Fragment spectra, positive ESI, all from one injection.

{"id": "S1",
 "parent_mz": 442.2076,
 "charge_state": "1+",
 "peakList": [[283.133, 27, "C18H19O3+"], [287.128, 27], [297.149, 28, "C19H21O3+"], [301.144, 29, "C18H21O4+"], [315.122, 27, "C18H19O5+"], [315.159, 28, "C19H23O4+"], [325.144, 27, "C20H21O4+"], [329.139, 33, "C19H21O5+"], [333.133, 24, "C18H21O6+"], [343.117, 24, "C19H19O6+ loss of C2H13NO3"], [343.154, 59, "C20H23O5+ loss of CH9NO4"], [347.149, 32, "C19H23O6+ loss of C2H9NO3"], [361.127, 45], [361.165, 67, "C20H25O6+ loss of CH7NO3"], [371.149, 43, "C21H23O6+ loss of H9NO3"], [379.138, 38, "C19H23O8+ loss of C2H9NO"], [379.177, 29], [389.121, 34], [389.160, 83, "C21H25O7+ loss of 2 H2O + NH3"], [407.131, 61], [407.171, 100, "C21H27O8+ loss of H2O + NH3"], [425.190, 36]]}
Assignment: Likely formula C21H28O9 ([M+NH4]+, ion C21H32NO9+). tR 311 s.

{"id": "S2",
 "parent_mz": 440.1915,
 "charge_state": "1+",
 "peakList": [[271.133, 19, "C17H19O3+"], [285.149, 18, "C18H21O3+"], [299.128, 24, "C18H19O4+"], [313.144, 34, "C19H21O4+"], [317.139, 19, "C18H21O5+"], [327.122, 21, "C19H19O5+"], [331.154, 19, "C19H23O5+"], [341.138, 37, "C20H21O5+ loss of CH9NO4"], [341.176, 29], [345.133, 23, "C19H21O6+ loss of C2H9NO3"], [359.149, 57, "C20H23O6+ loss of CH7NO3"], [359.187, 23], [363.145, 20, "C19H23O7+ loss of C2H7NO2"], [369.132, 19], [369.171, 24], [377.160, 43, "C20H25O7+ loss of CH5NO2"], [387.143, 57], [387.182, 41], [391.138, 20, "C20H23O8+ loss of CH7NO"], [405.155, 100, "C21H25O8+ loss of H2O + NH3"], [405.194, 31], [423.164, 57]]}
Assignment: Likely formula C21H26O9 ([M+NH4]+, ion C21H30NO9+). tR 313 s.

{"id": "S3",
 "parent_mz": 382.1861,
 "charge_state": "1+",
 "peakList": [[213.127, 16, "C15H17O+"], [231.138, 23, "C15H19O2+"], [241.123, 19, "C16H17O2+"], [255.138, 24, "C17H19O2+"], [259.133, 18, "C16H19O3+"], [273.148, 18, "C17H21O3+"], [283.133, 29, "C18H19O3+ loss of CH9NO4"], [287.128, 17, "C17H19O4+ loss of C2H9NO3"], [301.108, 17, "C17H17O5+ loss of C2H11NO2"], [301.144, 53, "C18H21O4+ loss of CH7NO3"], [311.128, 15, "C19H19O4+ loss of H9NO3"], [319.118, 21, "C17H19O6+ loss of C2H9NO"], [319.154, 43, "C18H23O5+ loss of CH5NO2"], [329.139, 55, "C19H21O5+ loss of 2 H2O + NH3"], [329.175, 20], [347.112, 30], [347.149, 100, "C19H23O6+ loss of H2O + NH3"], [347.186, 19], [364.180, 15], [365.122, 27], [365.160, 88, "C19H25O7+ loss of NH3"], [382.189, 29, "C19H28NO7+ (precursor)"]]}
Assignment: Likely formula C19H24O7 ([M+NH4]+, ion C19H28NO7+). tR 307 s.

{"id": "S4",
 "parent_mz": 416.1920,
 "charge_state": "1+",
 "peakList": [[229.123, 20], [257.118, 24, "C16H17O3+"], [271.133, 21, "C17H19O3+"], [275.128, 28, "C16H19O4+"], [289.144, 25, "C17H21O4+"], [293.138, 23, "C16H21O5+"], [303.123, 36, "C17H19O5+"], [307.154, 20, "C17H23O5+"], [317.138, 49, "C18H21O5+ loss of CH9NO4"], [317.175, 21], [321.133, 37, "C17H21O6+ loss of C2H9NO3"], [335.149, 67, "C18H23O6+ loss of CH7NO3"], [339.144, 24, "C17H23O7+ loss of C2H7NO2"], [345.133, 31, "C19H21O6+ loss of H9NO3"], [345.170, 23], [349.128, 32, "C18H21O7+ loss of CH9NO2"], [353.160, 46, "C18H25O7+ loss of CH5NO2"], [363.144, 77, "C19H23O7+ loss of 2 H2O + NH3"], [363.181, 32], [367.139, 29, "C18H23O8+ loss of CH7NO"], [381.154, 100, "C19H25O8+ loss of H2O + NH3"], [399.169, 27]]}
Assignment: Likely formula C19H26O9 ([M+NH4]+, ion C19H30NO9+). tR 319 s.

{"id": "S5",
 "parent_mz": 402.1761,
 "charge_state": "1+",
 "peakList": [[219.102, 23, "C13H15O3+"], [233.118, 24, "C14H17O3+"], [243.102, 24, "C15H15O3+"], [261.112, 33, "C15H17O4+"], [275.128, 33, "C16H19O4+"], [279.123, 26, "C15H19O5+"], [289.107, 34, "C16H17O5+"], [293.139, 26, "C16H21O5+"], [303.123, 40, "C17H19O5+ loss of CH9NO4"], [303.159, 35], [307.118, 41, "C16H19O6+ loss of C2H9NO3"], [321.133, 61, "C17H21O6+ loss of CH7NO3"], [321.170, 35], [331.154, 32], [335.113, 30, "C17H19O7+ loss of CH9NO2"], [339.144, 48, "C17H23O7+ loss of CH5NO2"], [349.128, 63, "C18H21O7+ loss of 2 H2O + NH3"], [349.165, 54], [353.123, 30, "C17H21O8+ loss of CH7NO"], [367.139, 100, "C18H23O8+ loss of H2O + NH3"], [367.176, 43], [385.146, 30]]}
Assignment: Likely formula C18H24O9 ([M+NH4]+, ion C18H28NO9+). tR 309 s.

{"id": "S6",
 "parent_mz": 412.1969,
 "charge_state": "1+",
 "peakList": [[113.060, 15, "C6H9O2+"], [186.059, 24], [243.138, 17, "C16H19O2+"], [267.138, 15, "C18H19O2+"], [271.133, 19, "C17H19O3+"], [285.149, 25, "C18H21O3+"], [299.128, 18, "C18H19O4+"], [303.159, 16, "C18H23O4+"], [313.144, 39, "C19H21O4+ loss of CH9NO4"], [317.139, 22, "C18H21O5+ loss of C2H9NO3"], [331.117, 20, "C18H19O6+ loss of C2H11NO2"], [331.154, 64, "C19H23O5+ loss of CH7NO3"], [335.150, 16, "C18H23O6+ loss of C2H7NO2"], [341.139, 23, "C20H21O5+ loss of H9NO3"], [349.128, 22, "C18H21O7+ loss of C2H9NO"], [349.165, 32, "C19H25O6+ loss of CH5NO2"], [359.149, 66, "C20H23O6+ loss of 2 H2O + NH3"], [377.122, 31], [377.160, 100, "C20H25O7+ loss of H2O + NH3"], [395.131, 23], [395.171, 55, "C20H27O8+ loss of NH3"], [412.202, 15, "C20H30NO8+ (precursor)"]]}
Assignment: Likely formula C20H26O8 ([M+NH4]+, ion C20H30NO8+). tR 310 s.

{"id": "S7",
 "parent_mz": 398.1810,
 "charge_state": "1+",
 "peakList": [[229.123, 17, "C15H17O2+"], [243.138, 15, "C16H19O2+"], [257.117, 19, "C16H17O3+"], [271.133, 27, "C17H19O3+"], [275.128, 16, "C16H19O4+"], [289.144, 22, "C17H21O4+"], [299.128, 31, "C18H19O4+ loss of CH9NO4"], [299.164, 19], [303.123, 18, "C17H19O5+ loss of C2H9NO3"], [317.139, 53, "C18H21O5+ loss of CH7NO3"], [317.175, 19], [321.133, 13, "C17H21O6+ loss of C2H7NO2"], [327.122, 15, "C19H19O5+ loss of H9NO3"], [327.160, 17], [335.149, 39, "C18H23O6+ loss of CH5NO2"], [345.133, 51, "C19H21O6+ loss of 2 H2O + NH3"], [345.170, 40], [349.129, 13, "C18H21O7+ loss of CH7NO"], [363.144, 100, "C19H23O7+ loss of H2O + NH3"], [363.182, 28], [381.155, 64, "C19H25O8+ loss of NH3"], [398.181, 14, "C19H28NO8+ (precursor)"]]}
Assignment: Likely formula C19H24O8 ([M+NH4]+, ion C19H28NO8+). tR 305 s.

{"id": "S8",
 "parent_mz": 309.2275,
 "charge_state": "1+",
 "peakList": [[115.076, 13, "C6H11O2+"], [117.091, 100, "C6H13O2+"], [153.091, 7, "C9H13O2+"], [157.101, 7, "C12H13+"], [159.117, 9, "C12H15+"], [175.112, 7], [175.133, 19, "C9H19O3+"], [199.112, 7], [203.107, 12], [217.122, 12], [219.138, 8], [222.103, 11], [227.107, 7], [231.101, 8], [245.118, 17], [245.154, 10], [263.129, 8], [273.113, 11], [273.149, 11], [291.124, 12], [291.160, 11], [309.227, 7, "C15H33O6+ (precursor)"]]}
Assignment: Likely formula C15H32O6 ([M+H]+, ion C15H33O6+). tR 317 s.

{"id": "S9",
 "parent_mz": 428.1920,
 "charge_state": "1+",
 "peakList": [[269.118, 19, "C17H17O3+"], [283.133, 19, "C18H19O3+"], [287.128, 25, "C17H19O4+"], [301.144, 30, "C18H21O4+"], [305.139, 19, "C17H21O5+"], [315.123, 25, "C18H19O5+"], [319.155, 19, "C18H23O5+"], [329.138, 50, "C19H21O5+ loss of CH9NO4"], [329.175, 20], [333.134, 30, "C18H21O6+ loss of C2H9NO3"], [347.149, 57, "C19H23O6+ loss of CH7NO3"], [351.144, 24, "C18H23O7+ loss of C2H7NO2"], [357.133, 26, "C20H21O6+ loss of H9NO3"], [357.171, 19], [361.128, 18, "C19H21O7+ loss of CH9NO2"], [365.160, 41, "C19H25O7+ loss of CH5NO2"], [375.144, 74, "C20H23O7+ loss of 2 H2O + NH3"], [375.182, 33], [379.138, 21, "C19H23O8+ loss of CH7NO"], [393.155, 100, "C20H25O8+ loss of H2O + NH3"], [393.193, 21], [411.166, 49, "C20H27O9+ loss of NH3"]]}
Assignment: Likely formula C20H26O9 ([M+NH4]+, ion C20H30NO9+). tR 314 s.

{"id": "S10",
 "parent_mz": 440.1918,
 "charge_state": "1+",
 "peakList": [[271.134, 19, "C17H19O3+"], [285.149, 18, "C18H21O3+"], [295.133, 17, "C19H19O3+"], [299.128, 26, "C18H19O4+"], [313.144, 30, "C19H21O4+"], [327.123, 22, "C19H19O5+"], [327.160, 17, "C20H23O4+"], [331.154, 24, "C19H23O5+"], [341.138, 32, "C20H21O5+ loss of CH9NO4"], [341.175, 27], [345.133, 23, "C19H21O6+ loss of C2H9NO3"], [359.149, 59, "C20H23O6+ loss of CH7NO3"], [359.187, 24], [363.145, 20, "C19H23O7+ loss of C2H7NO2"], [369.133, 18, "C21H21O6+ loss of H9NO3"], [369.171, 24], [377.160, 41, "C20H25O7+ loss of CH5NO2"], [387.143, 59], [387.182, 46], [405.155, 100, "C21H25O8+ loss of H2O + NH3"], [405.194, 28], [423.163, 57]]}
Assignment: Likely formula C21H26O9 ([M+NH4]+, ion C21H30NO9+). tR 319 s.

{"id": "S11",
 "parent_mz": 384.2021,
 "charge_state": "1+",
 "peakList": [[87.044, 100, "C4H7O2+"], [215.107, 13], [229.123, 14], [243.102, 14], [243.139, 15, "C16H19O2+"], [257.118, 20, "C16H17O3+"], [257.154, 19, "C17H21O2+"], [275.129, 21, "C16H19O4+"], [285.113, 16, "C17H17O4+ loss of C2H13NO3"], [285.149, 26, "C18H21O3+ loss of CH9NO4"], [289.144, 14, "C17H21O4+ loss of C2H9NO3"], [303.124, 37, "C17H19O5+ loss of C2H11NO2"], [303.160, 41, "C18H23O4+ loss of CH7NO3"], [313.144, 17, "C19H21O4+ loss of H9NO3"], [321.134, 38, "C17H21O6+ loss of C2H9NO"], [321.171, 17, "C18H25O5+ loss of CH5NO2"], [331.118, 30], [331.155, 44, "C19H23O5+ loss of 2 H2O + NH3"], [349.129, 69], [349.166, 62], [367.139, 47], [367.177, 36]]}
Assignment: Likely formula C19H26O7 ([M+NH4]+, ion C19H30NO7+). tR 311 s.

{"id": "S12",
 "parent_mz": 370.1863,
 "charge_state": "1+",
 "peakList": [[215.107, 17], [217.123, 14, "C14H17O2+"], [229.123, 21, "C15H17O2+"], [243.138, 27, "C16H19O2+"], [257.118, 15, "C16H17O3+"], [261.112, 14, "C15H17O4+"], [261.149, 18, "C16H21O3+"], [271.133, 35, "C17H19O3+ loss of CH9NO4"], [275.128, 21, "C16H19O4+ loss of C2H9NO3"], [289.108, 18, "C16H17O5+ loss of C2H11NO2"], [289.144, 55, "C17H21O4+ loss of CH7NO3"], [293.139, 15, "C16H21O5+ loss of C2H7NO2"], [299.128, 21, "C18H19O4+ loss of H9NO3"], [307.118, 22, "C16H19O6+ loss of C2H9NO"], [307.154, 40, "C17H23O5+ loss of CH5NO2"], [317.139, 63, "C18H21O5+ loss of 2 H2O + NH3"], [317.175, 20], [335.112, 34], [335.149, 100, "C18H23O6+ loss of H2O + NH3"], [335.186, 18], [353.122, 24], [353.160, 71, "C18H25O7+ loss of NH3"]]}
Assignment: Likely formula C18H24O7 ([M+NH4]+, ion C18H28NO7+). tR 312 s.

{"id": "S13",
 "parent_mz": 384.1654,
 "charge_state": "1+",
 "peakList": [[87.044, 39, "C4H7O2+"], [215.107, 21, "C14H15O2+"], [229.123, 21, "C15H17O2+"], [243.102, 20, "C15H15O3+"], [243.138, 21, "C16H19O2+"], [257.118, 28, "C16H17O3+"], [257.154, 21, "C17H21O2+"], [275.128, 30, "C16H19O4+"], [285.113, 22, "C17H17O4+ loss of CH9NO4"], [285.149, 38], [289.107, 22, "C16H17O5+ loss of C2H9NO3"], [303.123, 58, "C17H19O5+ loss of CH7NO3"], [303.159, 53], [313.144, 26], [321.133, 55, "C17H21O6+ loss of CH5NO2"], [321.170, 25], [331.117, 42, "C18H19O6+ loss of 2 H2O + NH3"], [331.154, 67], [349.128, 100, "C18H21O7+ loss of H2O + NH3"], [349.165, 82], [367.138, 69, "C18H23O8+ loss of NH3"], [367.176, 48]]}
Assignment: Likely formula C18H22O8 ([M+NH4]+, ion C18H26NO8+). tR 306 s.

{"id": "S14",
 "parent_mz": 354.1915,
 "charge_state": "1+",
 "peakList": [[83.086, 13, "C6H11+"], [89.060, 18, "C4H9O2+"], [133.086, 11, "C6H13O3+"], [143.107, 100, "C8H15O2+"], [173.096, 12, "C12H13O+"], [175.112, 13, "C12H15O+"], [179.034, 12, "C9H7O4+"], [187.112, 14, "C13H15O+"], [217.087, 13], [255.138, 18, "C17H19O2+ loss of CH9NO4"], [259.133, 17, "C16H19O3+ loss of C2H9NO3"], [273.149, 27, "C17H21O3+ loss of CH7NO3"], [275.164, 19, "C17H23O3+ loss of CH5NO3"], [283.133, 15, "C18H19O3+ loss of H9NO3"], [291.123, 12, "C16H19O5+ loss of C2H9NO"], [291.160, 25, "C17H23O4+ loss of CH5NO2"], [301.143, 37, "C18H21O4+ loss of 2 H2O + NH3"], [319.118, 18], [319.155, 47, "C18H23O5+ loss of H2O + NH3"], [337.128, 18], [337.165, 94, "C18H25O6+ loss of NH3"], [354.193, 12, "C18H28NO6+ (precursor)"]]}
Assignment: Likely formula C18H24O6 ([M+NH4]+, ion C18H28NO6+). tR 313 s.

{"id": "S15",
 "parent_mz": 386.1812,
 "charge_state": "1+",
 "peakList": [[87.044, 23, "C4H7O2+"], [217.122, 15, "C14H17O2+"], [231.102, 16], [241.123, 16, "C16H17O2+"], [245.117, 25, "C15H17O3+"], [259.133, 30, "C16H19O3+"], [273.112, 21, "C16H17O4+"], [277.143, 22, "C16H21O4+"], [287.128, 37, "C17H19O4+ loss of CH9NO4"], [287.164, 16], [291.123, 27, "C16H19O5+ loss of C2H9NO3"], [305.139, 60, "C17H21O5+ loss of CH7NO3"], [309.133, 16, "C16H21O6+ loss of C2H7NO2"], [315.122, 19, "C18H19O5+ loss of H9NO3"], [315.159, 16], [323.149, 42, "C17H23O6+ loss of CH5NO2"], [333.133, 63, "C18H21O6+ loss of 2 H2O + NH3"], [333.170, 27], [337.128, 20, "C17H21O7+ loss of CH7NO"], [351.144, 100, "C18H23O7+ loss of H2O + NH3"], [351.181, 23], [369.154, 55, "C18H25O8+ loss of NH3"]]}
Assignment: Likely formula C18H24O8 ([M+NH4]+, ion C18H28NO8+). tR 308 s.

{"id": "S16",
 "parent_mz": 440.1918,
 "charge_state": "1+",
 "peakList": [[285.149, 17, "C18H21O3+"], [295.133, 17, "C19H19O3+"], [297.149, 17, "C19H21O3+"], [299.128, 22, "C18H19O4+"], [313.144, 29, "C19H21O4+"], [317.139, 18, "C18H21O5+"], [327.123, 20, "C19H19O5+"], [331.155, 20, "C19H23O5+"], [341.139, 40, "C20H21O5+ loss of CH9NO4"], [341.176, 22], [345.134, 26, "C19H21O6+ loss of C2H9NO3"], [359.149, 58, "C20H23O6+ loss of CH7NO3"], [359.186, 19], [363.144, 18, "C19H23O7+ loss of C2H7NO2"], [369.133, 24, "C21H21O6+ loss of H9NO3"], [369.171, 24], [377.160, 45, "C20H25O7+ loss of CH5NO2"], [387.144, 60, "C21H23O7+ loss of 2 H2O + NH3"], [387.182, 34], [405.155, 100, "C21H25O8+ loss of H2O + NH3"], [405.194, 27], [423.166, 61, "C21H27O9+ loss of NH3"]]}
Assignment: Likely formula C21H26O9 ([M+NH4]+, ion C21H30NO9+). tR 305 s.

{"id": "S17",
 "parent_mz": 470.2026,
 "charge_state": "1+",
 "peakList": [[283.133, 22], [297.148, 24, "C19H21O3+"], [311.128, 26, "C19H19O4+"], [325.144, 25, "C20H21O4+"], [329.139, 30, "C19H21O5+"], [343.154, 30, "C20H23O5+"], [353.138, 22, "C21H21O5+"], [357.132, 29], [361.166, 20], [371.149, 52, "C21H23O6+ loss of CH9NO4"], [371.187, 24], [375.144, 27, "C20H23O7+ loss of C2H9NO3"], [389.160, 63, "C21H25O7+ loss of CH7NO3"], [399.143, 33], [399.182, 24], [407.174, 32], [417.150, 66], [417.196, 24], [421.152, 20], [435.165, 100, "C22H27O9+ loss of H2O + NH3"], [453.178, 43], [470.197, 20, "C22H32NO10+ (precursor)"]]}
Assignment: Likely formula C22H28O10 ([M+NH4]+, ion C22H32NO10+). tR 306 s.

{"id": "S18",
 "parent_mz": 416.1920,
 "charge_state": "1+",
 "peakList": [[229.123, 23], [257.117, 26, "C16H17O3+"], [271.133, 24, "C17H19O3+"], [275.128, 33, "C16H19O4+"], [289.144, 28, "C17H21O4+"], [303.123, 38, "C17H19O5+"], [317.138, 56, "C18H21O5+ loss of CH9NO4"], [317.175, 23], [321.133, 35, "C17H21O6+ loss of C2H9NO3"], [335.112, 23, "C17H19O7+ loss of C2H11NO2"], [335.149, 65, "C18H23O6+ loss of CH7NO3"], [339.144, 24, "C17H23O7+ loss of C2H7NO2"], [345.133, 36, "C19H21O6+ loss of H9NO3"], [345.170, 24], [349.128, 24, "C18H21O7+ loss of CH9NO2"], [353.159, 40, "C18H25O7+ loss of CH5NO2"], [363.144, 79, "C19H23O7+ loss of 2 H2O + NH3"], [363.181, 28], [367.139, 29, "C18H23O8+ loss of CH7NO"], [381.116, 23], [381.154, 100, "C19H25O8+ loss of H2O + NH3"], [399.167, 30]]}
Assignment: The ion is C19H30NO9+. tR 312 s.

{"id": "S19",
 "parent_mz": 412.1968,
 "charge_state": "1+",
 "peakList": [[229.123, 13, "C15H17O2+"], [267.138, 13, "C18H19O2+"], [271.133, 19, "C17H19O3+"], [285.149, 27, "C18H21O3+"], [289.144, 14, "C17H21O4+"], [299.128, 16, "C18H19O4+"], [303.159, 16, "C18H23O4+"], [313.144, 42, "C19H21O4+ loss of CH9NO4"], [317.139, 21, "C18H21O5+ loss of C2H9NO3"], [331.118, 17, "C18H19O6+ loss of C2H11NO2"], [331.154, 54, "C19H23O5+ loss of CH7NO3"], [335.150, 15, "C18H23O6+ loss of C2H7NO2"], [341.138, 20, "C20H21O5+ loss of H9NO3"], [349.128, 20, "C18H21O7+ loss of C2H9NO"], [349.165, 35, "C19H25O6+ loss of CH5NO2"], [359.149, 61, "C20H23O6+ loss of 2 H2O + NH3"], [359.187, 15], [377.122, 27], [377.160, 100, "C20H25O7+ loss of H2O + NH3"], [395.131, 21], [395.171, 55, "C20H27O8+ loss of NH3"], [412.199, 14, "C20H30NO8+ (precursor)"]]}
Assignment: Likely formula C20H26O8 ([M+NH4]+, ion C20H30NO8+). tR 316 s.

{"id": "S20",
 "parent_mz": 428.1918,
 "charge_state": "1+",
 "peakList": [[85.065, 21, "C5H9O+"], [87.044, 59, "C4H7O2+"], [89.060, 100, "C4H9O2+"], [129.091, 33, "C7H13O2+"], [133.086, 67, "C6H13O3+"], [173.117, 23, "C9H17O3+"], [283.133, 20, "C18H19O3+"], [287.128, 23, "C17H19O4+"], [301.144, 31, "C18H21O4+"], [315.123, 27, "C18H19O5+"], [329.139, 43, "C19H21O5+ loss of CH9NO4"], [329.175, 22], [333.134, 28, "C18H21O6+ loss of C2H9NO3"], [347.149, 65, "C19H23O6+ loss of CH7NO3"], [351.144, 19, "C18H23O7+ loss of C2H7NO2"], [357.133, 27, "C20H21O6+ loss of H9NO3"], [365.160, 34, "C19H25O7+ loss of CH5NO2"], [375.144, 60, "C20H23O7+ loss of 2 H2O + NH3"], [375.182, 30], [379.139, 19, "C19H23O8+ loss of CH7NO"], [393.155, 100, "C20H25O8+ loss of H2O + NH3"], [411.167, 43]]}
Assignment: Likely formula C20H26O9 ([M+NH4]+, ion C20H30NO9+). tR 308 s.

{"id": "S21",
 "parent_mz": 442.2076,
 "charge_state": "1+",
 "peakList": [[283.133, 31, "C18H19O3+"], [287.128, 28], [297.149, 31, "C19H21O3+"], [301.144, 32, "C18H21O4+"], [315.123, 27, "C18H19O5+"], [315.159, 36, "C19H23O4+"], [325.144, 26, "C20H21O4+"], [329.139, 33, "C19H21O5+"], [343.154, 60, "C20H23O5+ loss of CH9NO4"], [347.149, 39, "C19H23O6+ loss of C2H9NO3"], [361.127, 44], [361.165, 75, "C20H25O6+ loss of CH7NO3"], [371.149, 46, "C21H23O6+ loss of H9NO3"], [375.146, 27], [379.138, 28], [379.176, 36, "C20H27O7+ loss of CH5NO2"], [389.121, 27], [389.160, 92, "C21H25O7+ loss of 2 H2O + NH3"], [407.131, 47], [407.171, 100, "C21H27O8+ loss of H2O + NH3"], [425.141, 28], [425.191, 38]]}
Assignment: Likely formula C21H28O9 ([M+NH4]+, ion C21H32NO9+). tR 318 s.

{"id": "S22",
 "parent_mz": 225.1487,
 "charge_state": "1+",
 "peakList": [[85.029, 21, "C4H5O2+"], [95.086, 9, "C7H11+"], [99.044, 100, "C5H7O2+"], [107.086, 33, "C8H11+"], [109.065, 32, "C7H9O+"], [119.086, 8, "C9H11+"], [121.101, 17, "C9H13+"], [123.044, 9, "C7H7O2+"], [123.081, 27, "C8H11O+"], [123.117, 25, "C9H15+"], [125.096, 11, "C8H13O+"], [147.117, 14, "C11H15+ loss of C2H6O3"], [149.096, 17, "C10H13O+ loss of C3H8O2"], [161.096, 14, "C11H13O+ loss of C2H8O2"], [165.091, 10, "C10H13O2+ loss of C3H8O"], [165.128, 16, "C11H17O+ loss of C2H4O2"], [167.107, 42, "C10H15O2+ loss of C3H6O"], [179.107, 22, "C11H15O2+ loss of C2H6O"], [183.138, 39, "C11H19O2+ loss of C2H2O"], [207.102, 21], [207.138, 28, "C13H19O2+ loss of H2O"], [225.148, 29, "C13H21O3+ (precursor)"]]}
Assignment: The ion is C13H21O3+. tR 309 s.

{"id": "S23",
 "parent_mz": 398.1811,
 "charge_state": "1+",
 "peakList": [[107.086, 6, "C8H11+"], [125.096, 10, "C8H13O+"], [143.107, 100, "C8H15O2+"], [229.123, 6, "C15H17O2+"], [239.148, 7, "C10H23O6+"], [243.138, 5, "C16H19O2+"], [257.118, 5, "C16H17O3+"], [271.133, 8, "C17H19O3+"], [289.144, 7, "C17H21O4+"], [299.128, 9, "C18H19O4+ loss of CH9NO4"], [299.165, 6], [303.123, 6, "C17H19O5+ loss of C2H9NO3"], [317.139, 16, "C18H21O5+ loss of CH7NO3"], [317.176, 6], [327.160, 5], [335.150, 12, "C18H23O6+ loss of CH5NO2"], [345.133, 14, "C19H21O6+ loss of 2 H2O + NH3"], [345.171, 11], [363.144, 30, "C19H23O7+ loss of H2O + NH3"], [363.182, 11], [381.155, 18, "C19H25O8+ loss of NH3"], [381.193, 5]]}
Assignment: Likely formula C19H24O8 ([M+NH4]+, ion C19H28NO8+). tR 318 s.

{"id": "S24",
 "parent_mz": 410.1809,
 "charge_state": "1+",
 "peakList": [[241.122, 14, "C16H17O2+"], [255.138, 16, "C17H19O2+"], [269.117, 14, "C17H17O3+"], [283.133, 23, "C18H19O3+"], [285.149, 16, "C18H21O3+"], [287.128, 14, "C17H19O4+"], [301.144, 29, "C18H21O4+"], [311.128, 25, "C19H19O4+ loss of CH9NO4"], [311.165, 17], [315.123, 17, "C18H19O5+ loss of C2H9NO3"], [329.139, 49, "C19H21O5+ loss of CH7NO3"], [329.175, 21], [333.134, 14, "C18H21O6+ loss of C2H7NO2"], [339.160, 15], [347.149, 44, "C19H23O6+ loss of CH5NO2"], [357.133, 41, "C20H21O6+ loss of 2 H2O + NH3"], [357.171, 32], [375.144, 100, "C20H23O7+ loss of H2O + NH3"], [375.182, 34], [393.155, 87, "C20H25O8+ loss of NH3"], [393.192, 17], [410.181, 24, "C20H28NO8+ (precursor)"]]}
Assignment: The ion is C20H28NO8+. tR 316 s.

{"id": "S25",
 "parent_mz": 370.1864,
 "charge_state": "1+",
 "peakList": [[159.102, 14, "C8H15O3+"], [229.123, 19, "C15H17O2+"], [239.149, 22, "C10H23O6+"], [243.138, 23, "C16H19O2+"], [247.133, 14, "C15H19O3+"], [257.118, 15, "C16H17O3+"], [261.149, 18, "C16H21O3+"], [271.133, 28, "C17H19O3+ loss of CH9NO4"], [275.128, 21, "C16H19O4+ loss of C2H9NO3"], [289.108, 15, "C16H17O5+ loss of C2H11NO2"], [289.144, 55, "C17H21O4+ loss of CH7NO3"], [293.139, 15, "C16H21O5+ loss of C2H7NO2"], [299.128, 14, "C18H19O4+ loss of H9NO3"], [307.118, 17, "C16H19O6+ loss of C2H9NO"], [307.154, 37, "C17H23O5+ loss of CH5NO2"], [317.138, 54, "C18H21O5+ loss of 2 H2O + NH3"], [335.112, 29], [335.149, 100, "C18H23O6+ loss of H2O + NH3"], [335.185, 14], [353.122, 22], [353.160, 62, "C18H25O7+ loss of NH3"], [370.188, 14, "C18H28NO7+ (precursor)"]]}
Assignment: Likely formula C18H24O7 ([M+NH4]+, ion C18H28NO7+). tR 318 s.

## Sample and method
Source given for the study: Ocean Environmental Samples
Mass spectrometer: Q Exactive
Method: Q Exactive
Study: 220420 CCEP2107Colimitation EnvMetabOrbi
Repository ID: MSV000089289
